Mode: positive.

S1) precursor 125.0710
55.0550 | 2 <C4H7+ (C2H2N2O lost)>
56.0502 | 2 <C3H6N+ (C3H3NO lost)>
64.0658 | 1
68.0501 | 1 <C4H6N+ (C2H3NO lost)>
69.0706 | 2 <C5H9+ (CN2O lost)>
70.0657 | 1 <C4H8N+ (C2HNO lost)>
77.0735 | 1
80.0501 | 1 <C5H6N+ (CH3NO lost)>
82.0530 | 2
82.0655 | 1 <C5H8N+ (HNCO lost)>
83.0497 | 1
83.9303 | 1
84.0449 | 1 <C4H6NO+ (C2H3N lost)>
84.0813 | 1
86.0970 | 1
94.0528 | 1
95.0608 | 8 <C5H7N2+ (CH2O lost)>
96.0686 | 1
97.0763 | 1 <C5H9N2+ (CO lost)>
99.0921 | 1
101.9406 | 1
102.9485 | 1
107.0607 | 18 <C6H7N2+ (H2O lost)>
107.0856 | 1
108.0443 | 1
119.9510 | 1
123.0920 | 1
125.0711 | 100 <C6H9N2O+ precursor>
Annotation: Composition C6H9N2O+; not identified further. (p = 1.00). Observed at 185 s.

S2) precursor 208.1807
69.0707 | 3
72.0813 | 4 <C4H10N+ (C8H12N2 lost)>
84.0813 | 8 <C5H10N+ (C7H12N2 lost)>
86.0969 | 100 <C5H12N+ (C7H10N2 lost)>
112.1124 | 23 <C7H14N+ (C5H8N2 lost)>
123.0918 | 95 <C7H11N2+ (C5H11N lost)>
125.1073 | 7 <C7H13N2+ (C5H9N lost)>
137.1071 | 6 <C8H13N2+ (C4H9N lost)>
149.1068 | 3
208.1808 | 91 <C12H22N3+ precursor>
Annotation: Composition C12H22N3+; not identified further. (p = 1.00). Observed at 185 s.

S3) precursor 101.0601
55.0550 | 57 <C4H7+ (CH2O2 lost)>
56.9430 | 2
59.0499 | 33 <C3H7O+ (C2H2O lost)>
59.9310 | 2
72.9377 | 2
83.0497 | 100 <C5H7O+ (H2O lost)>
83.0861 | 47
101.0601 | 23 <C5H9O2+ precursor>
Annotation: C5H9O2+; most likely C5H8O2 as [M+H]+. No structure assigned. (p = 0.94). Observed at 189 s.
Structure candidates for C5H8O2 [M+H]+, most likely first: 5-valerolactone, O=C1CCCCO1: 31%; pent-2-enoic acid, CCC=CC(=O)O: 9%; 4-ethyloxetan-2-one, CCC1CC(=O)O1: 5%; other: 55%

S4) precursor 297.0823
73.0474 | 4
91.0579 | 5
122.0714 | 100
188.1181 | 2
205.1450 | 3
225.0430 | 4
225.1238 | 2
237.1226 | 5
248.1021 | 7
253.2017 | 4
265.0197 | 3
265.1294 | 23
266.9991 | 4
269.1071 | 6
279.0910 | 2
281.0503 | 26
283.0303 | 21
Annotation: No annotation. Observed at 189 s.

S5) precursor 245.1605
60.0564 | 2
69.0705 | 1
72.0814 | 7 <C4H10N+ (C6H11N3O3 lost)>
86.0972 | 2
97.0764 | 27 <C5H9N2+ (C5H12N2O3 lost)>
98.0602 | 1
100.0760 | 9 <C5H10NO+ (C5H11N3O2 lost)>
101.0792 | 6
112.1123 | 5 <C7H14N+ (C3H7N3O3 lost)>
114.0554 | 2
114.1028 | 12 <C5H12N3+ (C5H9NO3 lost)>
115.0867 | 6 <C5H11N2O+ (C5H10N2O2 lost)>
126.0550 | 3 <C6H8NO2+ (C4H13N3O lost)>
131.1291 | 21 <C5H15N4+ (C5H6O3 lost)>
132.0658 | 1
167.1184 | 2 <C9H15N2O+ (CH6N2O2 lost)>
168.1019 | 45 <C9H14NO2+ (CH7N3O lost)>
185.1283 | 8 <C9H17N2O2+ (CH4N2O lost)>
186.1124 | 26 <C9H16NO3+ (CH5N3 lost)>
195.1126 | 1
199.0707 | 2
203.1385 | 6
210.1237 | 52 <C10H16N3O2+ (H2O + NH3 lost)>
211.1077 | 1
218.1801 | 1
227.1509 | 1
228.1344 | 12 <C10H18N3O3+ (NH3 lost)>
245.1608 | 100 <C10H21N4O3+ precursor>
Annotation: C10H21N4O3+; most likely C10H20N4O3 as [M+H]+. No structure assigned. (p = 0.93). Observed at 191 s.
Structure candidates for C10H20N4O3 [M+H]+, most likely first: N=C(N)NCCCCNC(=O)CCCC(=O)O (in silico): 15%; other: 85%

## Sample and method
Organism: Caenorhabditis elegans
Acquired on: Q Exactive HF
Genotype: wild type (N2)
Material: spent medium (exo-metabolome)
Method: MS2 acquisition: top5
Dataset: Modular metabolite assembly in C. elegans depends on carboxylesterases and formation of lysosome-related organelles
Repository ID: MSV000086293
